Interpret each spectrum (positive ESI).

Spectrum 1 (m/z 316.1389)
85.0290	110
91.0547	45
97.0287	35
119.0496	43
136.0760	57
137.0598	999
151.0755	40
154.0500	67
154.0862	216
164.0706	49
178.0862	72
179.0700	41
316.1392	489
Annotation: Ion formula C14H22NO7+; adduct and structure open. Class: Organooxygen compounds. CE 27.5.
Peak assignments: 316.1392 = C14H22NO7+ precursor | 179.0700 = C10H11O3+ | 178.0862 = C10H12NO2+ | 164.0706 = C9H10NO2+ | 154.0862 = C8H12NO2+ | 154.0500 = C7H8NO3+ | 151.0755 = C9H11O2+ | 137.0598 = C8H9O2+ | 136.0760 = C8H10NO+ | 119.0496 = C8H7O+ | 91.0547 = C7H7+ | 85.0290 = C4H5O2+

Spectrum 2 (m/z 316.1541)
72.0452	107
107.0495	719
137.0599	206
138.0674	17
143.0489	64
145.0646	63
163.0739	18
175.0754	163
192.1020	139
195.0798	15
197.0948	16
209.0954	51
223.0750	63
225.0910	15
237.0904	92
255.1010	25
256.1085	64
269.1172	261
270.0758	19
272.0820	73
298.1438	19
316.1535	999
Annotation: Likely formula C18H21NO4 ([M+H]+, ion C18H22NO4+). Class: Isoquinolines and derivatives. CE 27.5.
Peak assignments: 316.1535 = C18H22NO4+ precursor | 269.1172 = C17H17O3+ loss of CH5NO | 237.0904 = C16H13O2+ loss of C2H9NO2 | 223.0750 = C15H11O2+ loss of C3H11NO2 | 209.0954 = C15H13O+ | 192.1020 = C11H14NO2+ | 175.0754 = C11H11O2+ | 145.0646 = C10H9O+ | 143.0489 = C10H7O+ | 137.0599 = C8H9O2+ | 107.0495 = C7H7O+ | 72.0452 = C3H6NO+

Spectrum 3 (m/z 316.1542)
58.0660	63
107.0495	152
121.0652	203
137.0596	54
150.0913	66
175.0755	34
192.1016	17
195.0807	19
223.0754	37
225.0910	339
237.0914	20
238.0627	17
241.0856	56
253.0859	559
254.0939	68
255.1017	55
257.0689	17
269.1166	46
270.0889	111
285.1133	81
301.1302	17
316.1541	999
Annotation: Ion formula C18H22NO4+; adduct and structure open. CE 27.5.
Peak assignments: 316.1541 = C18H22NO4+ precursor | 285.1133 = C17H17O4+ loss of CH5N | 270.0889 = C16H14O4+• | 269.1166 = C17H17O3+ loss of CH5NO | 255.1017 = C16H15O3+ loss of C2H7NO | 254.0939 = C16H14O3+• | 253.0859 = C16H13O3+ loss of C2H9NO | 241.0856 = C15H13O3+ loss of C3H9NO | 225.0910 = C15H13O2+ loss of C3H9NO2 | 223.0754 = C15H11O2+ loss of C3H11NO2 | 175.0755 = C11H11O2+ | 150.0913 = C9H12NO+ | 137.0596 = C8H9O2+ | 121.0652 = C8H9O+ | 107.0495 = C7H7O+ | 58.0660 = C3H8N+

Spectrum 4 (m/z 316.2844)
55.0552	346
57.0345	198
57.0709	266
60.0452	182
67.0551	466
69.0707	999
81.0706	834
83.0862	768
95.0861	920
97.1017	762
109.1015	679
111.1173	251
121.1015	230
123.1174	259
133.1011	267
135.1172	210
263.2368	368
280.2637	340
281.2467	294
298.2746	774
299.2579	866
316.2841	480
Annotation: Ion formula C18H38NO3+; adduct and structure open. CE 27.5.
Peak assignments: 316.2841 = C18H38NO3+ precursor | 299.2579 = C18H35O3+ loss of NH3 | 298.2746 = C18H36NO2+ loss of H2O | 281.2467 = C18H33O2+ loss of H2O + NH3 | 280.2637 = C18H34NO+ loss of 2 H2O | 263.2368 = C18H31O+ loss of 2 H2O + NH3 | 135.1172 = C10H15+ | 133.1011 = C10H13+ | 123.1174 = C9H15+ | 121.1015 = C9H13+ | 111.1173 = C8H15+ | 109.1015 = C8H13+ | 97.1017 = C7H13+ | 95.0861 = C7H11+ | 83.0862 = C6H11+ | 81.0706 = C6H9+ | 69.0707 = C5H9+ | 67.0551 = C5H7+ | 57.0345 = C3H5O+ | 55.0552 = C4H7+

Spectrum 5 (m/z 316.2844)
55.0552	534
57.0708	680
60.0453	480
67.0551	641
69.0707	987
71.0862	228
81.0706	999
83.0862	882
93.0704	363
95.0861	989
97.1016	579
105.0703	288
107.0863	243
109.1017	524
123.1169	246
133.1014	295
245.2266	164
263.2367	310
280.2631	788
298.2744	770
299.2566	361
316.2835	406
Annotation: Ion formula C18H38NO3+; adduct and structure open. CE 27.5.
Peak assignments: 316.2835 = C18H38NO3+ precursor | 298.2744 = C18H36NO2+ loss of H2O | 280.2631 = C18H34NO+ loss of 2 H2O | 263.2367 = C18H31O+ loss of 2 H2O + NH3 | 245.2266 = C18H29+ loss of H9NO3 | 133.1014 = C10H13+ | 123.1169 = C9H15+ | 109.1017 = C8H13+ | 107.0863 = C8H11+ | 105.0703 = C8H9+ | 97.1016 = C7H13+ | 95.0861 = C7H11+ | 93.0704 = C7H9+ | 83.0862 = C6H11+ | 81.0706 = C6H9+ | 71.0862 = C5H11+ | 69.0707 = C5H9+ | 67.0551 = C5H7+ | 57.0708 = C4H9+ | 55.0552 = C4H7+

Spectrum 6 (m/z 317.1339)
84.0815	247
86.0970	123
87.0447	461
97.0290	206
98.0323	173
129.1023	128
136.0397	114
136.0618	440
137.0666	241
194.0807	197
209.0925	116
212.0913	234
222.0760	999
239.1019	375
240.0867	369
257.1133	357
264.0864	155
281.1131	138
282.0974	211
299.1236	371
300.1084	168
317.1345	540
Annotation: Ion formula C13H21N2O7+; adduct and structure open. CE 27.5.
Peak assignments: 317.1345 = C13H21N2O7+ precursor | 300.1084 = C13H18NO7+ loss of NH3 | 299.1236 = C13H19N2O6+ loss of H2O | 282.0974 = C13H16NO6+ loss of H2O + NH3 | 281.1131 = C13H17N2O5+ loss of 2 H2O | 264.0864 = C13H14NO5+ loss of 2 H2O + NH3 | 257.1133 = C11H17N2O5+ loss of C2H4O2 | 240.0867 = C11H14NO5+ loss of C2H7NO2 | 239.1019 = C11H15N2O4+ loss of C2H6O3 | 222.0760 = C11H12NO4+ loss of C2H9NO3 | 212.0913 = C10H14NO4+ | 209.0925 = C10H13N2O3+ | 194.0807 = C10H12NO3+ | 136.0397 = C7H6NO2+ | 129.1023 = C6H13N2O+ | 97.0290 = C5H5O2+ | 87.0447 = C4H7O2+ | 86.0970 = C5H12N+ | 84.0815 = C5H10N+

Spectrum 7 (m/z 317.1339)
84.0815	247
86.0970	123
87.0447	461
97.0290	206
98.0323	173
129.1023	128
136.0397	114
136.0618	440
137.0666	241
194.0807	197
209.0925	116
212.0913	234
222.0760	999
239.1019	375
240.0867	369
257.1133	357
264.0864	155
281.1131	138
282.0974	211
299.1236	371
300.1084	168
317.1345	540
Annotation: Ion formula C13H21N2O7+; adduct and structure open. CE 27.5.
Peak assignments: 317.1345 = C13H21N2O7+ precursor | 300.1084 = C13H18NO7+ loss of NH3 | 299.1236 = C13H19N2O6+ loss of H2O | 282.0974 = C13H16NO6+ loss of H2O + NH3 | 281.1131 = C13H17N2O5+ loss of 2 H2O | 264.0864 = C13H14NO5+ loss of 2 H2O + NH3 | 257.1133 = C11H17N2O5+ loss of C2H4O2 | 240.0867 = C11H14NO5+ loss of C2H7NO2 | 239.1019 = C11H15N2O4+ loss of C2H6O3 | 222.0760 = C11H12NO4+ loss of C2H9NO3 | 212.0913 = C10H14NO4+ | 209.0925 = C10H13N2O3+ | 194.0807 = C10H12NO3+ | 136.0397 = C7H6NO2+ | 129.1023 = C6H13N2O+ | 97.0290 = C5H5O2+ | 87.0447 = C4H7O2+ | 86.0970 = C5H12N+ | 84.0815 = C5H10N+

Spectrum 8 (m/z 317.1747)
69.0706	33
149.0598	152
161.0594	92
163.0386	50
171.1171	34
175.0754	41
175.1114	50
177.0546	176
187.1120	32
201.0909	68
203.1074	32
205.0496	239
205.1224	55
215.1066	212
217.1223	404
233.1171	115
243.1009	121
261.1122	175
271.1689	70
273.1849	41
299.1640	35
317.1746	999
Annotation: Ion formula C19H25O4+; adduct and structure open. CE 27.5.
Peak assignments: 317.1746 = C19H25O4+ precursor | 299.1640 = C19H23O3+ loss of H2O | 273.1849 = C18H25O2+ loss of CO2 | 271.1689 = C18H23O2+ loss of CH2O2 | 261.1122 = C15H17O4+ loss of C4H8 | 243.1009 = C15H15O3+ loss of C4H10O | 233.1171 = C14H17O3+ loss of C5H8O | 217.1223 = C14H17O2+ | 215.1066 = C14H15O2+ | 205.1224 = C13H17O2+ | 205.0496 = C11H9O4+ | 203.1074 = C13H15O2+ | 201.0909 = C13H13O2+ | 187.1120 = C13H15O+ | 177.0546 = C10H9O3+ | 175.1114 = C12H15O+ | 175.0754 = C11H11O2+ | 171.1171 = C13H15+ | 163.0386 = C9H7O3+ | 161.0594 = C10H9O2+ | 149.0598 = C9H9O2+ | 69.0706 = C5H9+

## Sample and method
Organism listed for the study: Coptis chinensis
MS platform: Q Exactive
Dataset: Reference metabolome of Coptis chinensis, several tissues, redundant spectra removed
